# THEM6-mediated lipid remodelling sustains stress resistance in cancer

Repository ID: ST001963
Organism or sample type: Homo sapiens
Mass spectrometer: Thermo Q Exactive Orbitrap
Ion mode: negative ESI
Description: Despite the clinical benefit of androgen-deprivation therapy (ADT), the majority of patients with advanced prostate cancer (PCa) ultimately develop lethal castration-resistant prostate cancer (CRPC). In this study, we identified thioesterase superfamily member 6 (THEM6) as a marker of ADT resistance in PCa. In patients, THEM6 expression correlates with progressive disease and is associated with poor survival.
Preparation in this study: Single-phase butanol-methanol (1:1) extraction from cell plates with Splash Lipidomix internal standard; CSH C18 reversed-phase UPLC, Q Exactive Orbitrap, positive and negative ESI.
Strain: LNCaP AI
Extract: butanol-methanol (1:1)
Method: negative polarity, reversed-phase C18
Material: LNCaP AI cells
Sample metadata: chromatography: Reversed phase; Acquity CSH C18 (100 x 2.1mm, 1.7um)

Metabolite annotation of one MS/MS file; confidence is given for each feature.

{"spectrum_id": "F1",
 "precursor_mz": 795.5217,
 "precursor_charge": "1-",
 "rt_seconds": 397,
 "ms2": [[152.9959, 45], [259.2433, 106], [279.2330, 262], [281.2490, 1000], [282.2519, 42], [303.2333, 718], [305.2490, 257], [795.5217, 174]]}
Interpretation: Fragments are those of a phosphatidylglycerol (or its isomer BMP). Mass fits PG 38:5, C44H77O10P, as [M-H]-.
Assigned peaks: 795.5217 precursor | 305.2490 C20H33O2- | 303.2333 C20H31O2- | 281.2490 C18H33O2- | 279.2330 C18H31O2- | 259.2433 C19H31- | 152.9959 C3H6O5P-

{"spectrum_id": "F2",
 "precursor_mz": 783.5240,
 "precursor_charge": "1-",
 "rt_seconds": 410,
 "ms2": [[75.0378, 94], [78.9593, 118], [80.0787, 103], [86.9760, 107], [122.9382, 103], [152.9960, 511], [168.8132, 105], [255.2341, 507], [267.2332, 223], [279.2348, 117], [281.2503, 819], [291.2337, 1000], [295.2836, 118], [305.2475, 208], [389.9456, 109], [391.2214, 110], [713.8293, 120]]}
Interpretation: PG 18:1_19:3, C43H77O10P, [M-H]-; phosphatidylglycerol (or its isomer BMP) by its class-specific fragments. Chain lengths come from the fragments; sn-positions and double-bond positions are open.
Assigned peaks: 291.2337 C19H31O2- | 267.2332 C17H31O2- | 255.2341 C16H31O2- | 152.9960 C3H6O5P- | 78.9593 O3P-

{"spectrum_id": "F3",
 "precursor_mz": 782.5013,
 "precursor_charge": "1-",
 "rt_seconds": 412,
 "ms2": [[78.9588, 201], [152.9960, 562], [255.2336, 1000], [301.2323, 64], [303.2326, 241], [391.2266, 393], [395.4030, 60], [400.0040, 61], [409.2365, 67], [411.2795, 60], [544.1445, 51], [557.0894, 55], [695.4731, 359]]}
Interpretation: Likely formula C42H74NO10P ([M-H]-, ion C42H73NO10P-). Class: Glycerophospholipids.
Assigned peaks: 409.2365 C19H38O7P- | 303.2326 C20H31O2- | 255.2336 C16H31O2- | 152.9960 C3H6O5P- | 78.9588 O3P-

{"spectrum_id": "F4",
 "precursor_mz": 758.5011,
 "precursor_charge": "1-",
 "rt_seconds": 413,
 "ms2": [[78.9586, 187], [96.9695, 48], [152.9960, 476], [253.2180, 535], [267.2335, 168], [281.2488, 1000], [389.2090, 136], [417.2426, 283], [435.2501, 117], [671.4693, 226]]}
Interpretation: Head-group and chain ions give phosphatidylserine: PS 16:1_18:1, C40H74NO10P, [M-H]-.
Assigned peaks: 417.2426 C21H38O6P- | 389.2090 C19H34O6P- | 281.2488 C18H33O2- | 267.2335 C17H31O2- | 253.2180 C16H29O2- | 152.9960 C3H6O5P- | 96.9695 H2O4P- | 78.9586 O3P-

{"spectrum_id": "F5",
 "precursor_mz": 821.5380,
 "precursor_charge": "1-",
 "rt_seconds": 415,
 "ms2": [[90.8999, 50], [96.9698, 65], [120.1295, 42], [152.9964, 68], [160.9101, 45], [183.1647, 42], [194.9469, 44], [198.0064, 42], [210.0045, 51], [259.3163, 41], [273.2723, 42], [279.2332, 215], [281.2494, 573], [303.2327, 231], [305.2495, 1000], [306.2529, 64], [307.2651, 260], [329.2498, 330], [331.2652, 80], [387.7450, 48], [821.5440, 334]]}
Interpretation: Lipid: PG 20:3_20:3 (C46H79O10P, [M-H]-).
Assigned peaks: 821.5440 precursor | 331.2652 C22H35O2- | 329.2498 C22H33O2- | 307.2651 C20H35O2- | 305.2495 C20H33O2- | 303.2327 C20H31O2- | 281.2494 C18H33O2- | 279.2332 C18H31O2- | 152.9964 C3H6O5P- | 96.9698 H2O4P-

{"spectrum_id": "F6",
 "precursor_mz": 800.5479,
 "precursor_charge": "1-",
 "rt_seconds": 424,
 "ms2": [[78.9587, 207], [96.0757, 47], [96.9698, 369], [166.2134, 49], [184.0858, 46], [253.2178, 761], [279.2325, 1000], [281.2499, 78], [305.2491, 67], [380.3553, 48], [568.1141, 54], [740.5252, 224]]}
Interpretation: Lipid: PC 16:1_18:2 (C42H78NO8P, [M+HCOO]-). Double-bond positions are not determined.
Assigned peaks: 740.5252 C41H75NO8P- loss of C2H4O2 | 380.3553 C24H46NO2- | 305.2491 C20H33O2- | 281.2499 C18H33O2- | 279.2325 C18H31O2- | 253.2178 C16H29O2- | 96.9698 H2O4P- | 78.9587 O3P-

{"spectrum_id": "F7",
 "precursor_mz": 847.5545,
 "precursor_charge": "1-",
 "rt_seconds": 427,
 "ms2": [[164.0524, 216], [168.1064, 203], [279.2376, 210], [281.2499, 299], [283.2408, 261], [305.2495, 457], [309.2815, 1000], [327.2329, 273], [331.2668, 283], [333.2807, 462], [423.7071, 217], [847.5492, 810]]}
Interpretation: Likely formula C48H81O10P ([M-H]-, ion C48H80O10P-). Class: Glycerophospholipids.
Assigned peaks: 847.5492 precursor | 333.2807 C22H37O2- | 327.2329 C22H31O2- | 309.2815 C20H37O2- | 305.2495 C20H33O2- | 281.2499 C18H33O2-

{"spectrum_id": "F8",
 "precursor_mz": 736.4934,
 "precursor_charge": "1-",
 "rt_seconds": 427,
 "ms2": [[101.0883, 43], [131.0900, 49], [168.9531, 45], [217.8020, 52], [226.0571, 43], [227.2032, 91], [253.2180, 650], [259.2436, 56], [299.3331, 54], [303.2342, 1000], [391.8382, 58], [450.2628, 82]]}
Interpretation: Likely formula C41H72NO8P ([M-H]-, ion C41H71NO8P-). Class: Glycerophospholipids.
Assigned peaks: 450.2628 C21H41NO7P- | 303.2342 C20H31O2- | 299.3331 C20H43O- | 259.2436 C19H31- | 253.2180 C16H29O2-

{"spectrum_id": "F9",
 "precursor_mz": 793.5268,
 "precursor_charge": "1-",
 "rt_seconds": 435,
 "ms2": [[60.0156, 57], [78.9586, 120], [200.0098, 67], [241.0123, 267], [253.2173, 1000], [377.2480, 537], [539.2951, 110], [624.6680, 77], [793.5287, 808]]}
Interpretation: Likely formula C41H79O12P ([M-H]-, ion C41H78O12P-). Class: Glycerophospholipids.
Assigned peaks: 793.5287 precursor | 253.2173 C16H29O2- | 241.0123 C6H10O8P- | 78.9586 O3P-

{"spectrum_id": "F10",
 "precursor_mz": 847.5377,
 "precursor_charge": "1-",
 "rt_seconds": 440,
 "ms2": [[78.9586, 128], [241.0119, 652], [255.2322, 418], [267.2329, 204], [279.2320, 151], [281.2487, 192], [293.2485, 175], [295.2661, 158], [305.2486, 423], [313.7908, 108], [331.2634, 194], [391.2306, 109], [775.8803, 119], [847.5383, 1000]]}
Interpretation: Lipid: PI 35:2 (C44H81O13P, [M-H]-).
Assigned peaks: 847.5383 precursor | 331.2634 C22H35O2- | 305.2486 C20H33O2- | 293.2485 C19H33O2- | 281.2487 C18H33O2- | 279.2320 C18H31O2- | 267.2329 C17H31O2- | 255.2322 C16H31O2- | 241.0119 C6H10O8P- | 78.9586 O3P-

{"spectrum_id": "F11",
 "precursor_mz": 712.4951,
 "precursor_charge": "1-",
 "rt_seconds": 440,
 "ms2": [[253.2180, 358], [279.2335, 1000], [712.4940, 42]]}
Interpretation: Likely formula C39H72NO8P ([M-H]-, ion C39H71NO8P-). Class: Glycerophospholipids.
Assigned peaks: 712.4940 precursor | 279.2335 C18H31O2- | 253.2180 C16H29O2-

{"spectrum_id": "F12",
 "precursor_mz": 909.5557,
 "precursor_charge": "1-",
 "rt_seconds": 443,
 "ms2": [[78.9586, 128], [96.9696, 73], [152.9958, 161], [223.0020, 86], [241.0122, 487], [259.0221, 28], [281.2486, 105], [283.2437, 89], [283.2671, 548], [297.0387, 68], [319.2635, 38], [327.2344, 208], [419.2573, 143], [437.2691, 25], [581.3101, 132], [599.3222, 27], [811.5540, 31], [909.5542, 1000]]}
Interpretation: Level 3: C49H83O13P | [M-H]- | PI 40:6 or isomer. Compound class: phosphatidylinositol.
Assigned peaks: 909.5542 precursor | 581.3101 C27H50O11P- | 419.2573 C21H40O6P- | 327.2344 C22H31O2- | 297.0387 C9H14O9P- | 259.0221 C6H12O9P- | 241.0122 C6H10O8P- | 223.0020 C6H8O7P- | 152.9958 C3H6O5P-

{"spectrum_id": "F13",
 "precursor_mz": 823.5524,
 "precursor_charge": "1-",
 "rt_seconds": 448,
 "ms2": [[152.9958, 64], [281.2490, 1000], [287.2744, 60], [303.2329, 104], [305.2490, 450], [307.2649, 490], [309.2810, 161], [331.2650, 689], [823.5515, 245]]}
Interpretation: phosphatidylglycerol (or its isomer BMP); PG 40:5; C46H81O10P; [M-H]-. Only the total of carbons and double bonds is known.
Assigned peaks: 823.5515 precursor | 331.2650 C22H35O2- | 309.2810 C20H37O2- | 307.2649 C20H35O2- | 305.2490 C20H33O2- | 303.2329 C20H31O2- | 287.2744 C21H35- | 281.2490 C18H33O2- | 152.9958 C3H6O5P-

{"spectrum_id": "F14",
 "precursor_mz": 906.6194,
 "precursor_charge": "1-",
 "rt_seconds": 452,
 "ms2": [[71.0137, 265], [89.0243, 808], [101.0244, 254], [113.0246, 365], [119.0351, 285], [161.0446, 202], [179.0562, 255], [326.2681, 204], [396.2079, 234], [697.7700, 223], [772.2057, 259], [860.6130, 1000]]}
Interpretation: The ion is C47H88NO15-. Class: Sphingolipids.
Assigned peaks: 860.6130 C46H86NO13- loss of CH2O2 | 179.0562 C6H11O6- | 119.0351 C4H7O4- | 113.0246 C5H5O3- | 101.0244 C4H5O3- | 89.0243 C3H5O3- | 71.0137 C3H3O2-

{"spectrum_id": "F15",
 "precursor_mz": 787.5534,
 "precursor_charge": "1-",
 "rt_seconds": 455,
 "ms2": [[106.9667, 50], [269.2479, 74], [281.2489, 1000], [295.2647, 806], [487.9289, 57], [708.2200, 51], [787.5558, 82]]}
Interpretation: Likely formula C43H81O10P ([M-H]-, ion C43H80O10P-). Class: Glycerophospholipids.
Assigned peaks: 787.5558 precursor | 295.2647 C19H35O2- | 281.2489 C18H33O2- | 269.2479 C17H33O2-

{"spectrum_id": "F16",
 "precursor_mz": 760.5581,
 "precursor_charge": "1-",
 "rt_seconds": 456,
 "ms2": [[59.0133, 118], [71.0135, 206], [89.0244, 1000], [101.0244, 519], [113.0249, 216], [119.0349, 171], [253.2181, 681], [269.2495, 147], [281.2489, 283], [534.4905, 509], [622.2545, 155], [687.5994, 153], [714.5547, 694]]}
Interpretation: The ion is C41H78NO11-.
Assigned peaks: 714.5547 C40H76NO9- loss of CH2O2 | 534.4905 C34H64NO3- | 281.2489 C18H33O2- | 269.2495 C17H33O2- | 253.2181 C16H29O2- | 119.0349 C4H7O4- | 113.0249 C5H5O3- | 101.0244 C4H5O3- | 89.0244 C3H5O3- | 71.0135 C3H3O2- | 59.0133 C2H3O2-

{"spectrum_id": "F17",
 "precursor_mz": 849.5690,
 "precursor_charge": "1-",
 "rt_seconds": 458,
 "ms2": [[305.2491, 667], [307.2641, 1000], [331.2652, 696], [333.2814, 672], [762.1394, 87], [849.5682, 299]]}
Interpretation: Likely formula C48H83O10P ([M-H]-, ion C48H82O10P-). Class: Glycerophospholipids.
Assigned peaks: 849.5682 precursor | 333.2814 C22H37O2- | 331.2652 C22H35O2- | 307.2641 C20H35O2- | 305.2491 C20H33O2-

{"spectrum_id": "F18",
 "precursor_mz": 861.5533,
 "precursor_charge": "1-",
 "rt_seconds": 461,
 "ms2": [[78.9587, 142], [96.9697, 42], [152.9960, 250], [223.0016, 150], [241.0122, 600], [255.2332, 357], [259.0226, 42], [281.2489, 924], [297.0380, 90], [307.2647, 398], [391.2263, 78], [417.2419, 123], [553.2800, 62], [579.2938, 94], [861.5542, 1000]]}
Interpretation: Lipid: PI 36:2 (C45H83O13P, [M-H]-). Sum composition; the individual chains are not resolved.
Assigned peaks: 861.5542 precursor | 579.2938 C27H48O11P- | 553.2800 C25H46O11P- | 417.2419 C21H38O6P- | 391.2263 C19H36O6P- | 307.2647 C20H35O2- | 297.0380 C9H14O9P- | 281.2489 C18H33O2- | 259.0226 C6H12O9P- | 255.2332 C16H31O2- | 241.0122 C6H10O8P- | 223.0016 C6H8O7P- | 152.9960 C3H6O5P- | 96.9697 H2O4P- | 78.9587 O3P-

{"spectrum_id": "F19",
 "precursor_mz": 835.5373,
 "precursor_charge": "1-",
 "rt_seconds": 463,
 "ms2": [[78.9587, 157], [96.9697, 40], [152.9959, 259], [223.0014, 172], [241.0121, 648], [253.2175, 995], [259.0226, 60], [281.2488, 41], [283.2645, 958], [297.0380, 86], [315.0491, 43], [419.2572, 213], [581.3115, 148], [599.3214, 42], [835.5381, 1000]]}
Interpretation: phosphatidylinositol; PI 16:1_18:0; C43H81O13P; [M-H]-.
Assigned peaks: 835.5381 precursor | 599.3214 C27H52O12P- | 581.3115 C27H50O11P- | 419.2572 C21H40O6P- | 315.0491 C9H16O10P- | 297.0380 C9H14O9P- | 283.2645 C18H35O2- | 281.2488 C18H33O2- | 259.0226 C6H12O9P- | 253.2175 C16H29O2- | 241.0121 C6H10O8P- | 223.0014 C6H8O7P- | 152.9959 C3H6O5P- | 96.9697 H2O4P- | 78.9587 O3P-

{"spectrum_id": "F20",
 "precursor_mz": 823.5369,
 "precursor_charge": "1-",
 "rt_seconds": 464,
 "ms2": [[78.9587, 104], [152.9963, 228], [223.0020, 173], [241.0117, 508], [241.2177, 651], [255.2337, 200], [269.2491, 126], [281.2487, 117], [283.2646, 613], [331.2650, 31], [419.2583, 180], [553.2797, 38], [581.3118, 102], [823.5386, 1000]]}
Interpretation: PI 15:0_18:0, C42H81O13P, [M-H]-; phosphatidylinositol by its class-specific fragments.
Assigned peaks: 823.5386 precursor | 581.3118 C27H50O11P- | 553.2797 C25H46O11P- | 331.2650 C22H35O2- | 283.2646 C18H35O2- | 281.2487 C18H33O2- | 269.2491 C17H33O2- | 255.2337 C16H31O2- | 241.2177 C15H29O2- | 241.0117 C6H10O8P- | 223.0020 C6H8O7P- | 152.9963 C3H6O5P- | 78.9587 O3P-

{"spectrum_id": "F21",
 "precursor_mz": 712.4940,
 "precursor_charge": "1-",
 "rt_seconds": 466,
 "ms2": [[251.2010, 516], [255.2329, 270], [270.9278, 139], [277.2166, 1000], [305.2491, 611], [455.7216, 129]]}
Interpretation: Likely formula C39H72NO8P ([M-H]-, ion C39H71NO8P-). Class: Glycerophospholipids.
Assigned peaks: 305.2491 C20H33O2- | 277.2166 C18H29O2- | 255.2329 C16H31O2- | 251.2010 C16H27O2-

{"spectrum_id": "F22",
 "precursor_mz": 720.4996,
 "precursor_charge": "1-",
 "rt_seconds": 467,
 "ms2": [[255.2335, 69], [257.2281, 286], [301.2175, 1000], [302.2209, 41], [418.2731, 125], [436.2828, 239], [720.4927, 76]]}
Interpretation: The ion is C41H71NO7P-. Class: Glycerophospholipids.
Assigned peaks: 720.4927 precursor | 436.2828 C21H43NO6P- | 418.2731 C21H41NO5P- | 301.2175 C20H29O2- | 257.2281 C19H29- | 255.2335 C16H31O2-

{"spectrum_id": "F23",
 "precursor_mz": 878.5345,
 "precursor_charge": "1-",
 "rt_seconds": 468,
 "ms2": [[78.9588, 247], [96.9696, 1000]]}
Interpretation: Unassigned.

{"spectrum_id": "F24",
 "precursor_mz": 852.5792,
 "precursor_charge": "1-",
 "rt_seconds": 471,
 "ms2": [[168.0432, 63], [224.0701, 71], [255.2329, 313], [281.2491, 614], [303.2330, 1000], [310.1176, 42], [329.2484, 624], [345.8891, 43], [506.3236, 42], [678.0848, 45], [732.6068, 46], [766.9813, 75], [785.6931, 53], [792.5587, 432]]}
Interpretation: phosphatidylcholine; PC 38:5; C46H82NO8P; [M+HCOO]-.
Assigned peaks: 792.5587 C45H79NO8P- loss of C2H4O2 | 506.3236 C25H49NO7P- | 329.2484 C22H33O2- | 303.2330 C20H31O2- | 281.2491 C18H33O2- | 255.2329 C16H31O2- | 224.0701 C7H15NO5P- | 168.0432 C4H11NO4P-

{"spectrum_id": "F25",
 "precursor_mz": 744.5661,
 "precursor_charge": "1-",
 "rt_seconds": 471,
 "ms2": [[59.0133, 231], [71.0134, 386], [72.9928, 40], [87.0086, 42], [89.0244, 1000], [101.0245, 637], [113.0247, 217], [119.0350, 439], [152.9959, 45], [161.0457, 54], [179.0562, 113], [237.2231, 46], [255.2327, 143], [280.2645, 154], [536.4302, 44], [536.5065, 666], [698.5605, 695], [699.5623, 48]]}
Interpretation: The ion is C41H78NO10-.
Assigned peaks: 698.5605 C40H76NO8- loss of CH2O2 | 536.5065 C34H66NO3- | 280.2645 C18H34NO- | 255.2327 C16H31O2- | 237.2231 C16H29O- | 179.0562 C6H11O6- | 161.0457 C6H9O5- | 119.0350 C4H7O4- | 113.0247 C5H5O3- | 101.0245 C4H5O3- | 89.0244 C3H5O3- | 87.0086 C3H3O3- | 72.9928 C2HO3- | 71.0134 C3H3O2- | 59.0133 C2H3O2-
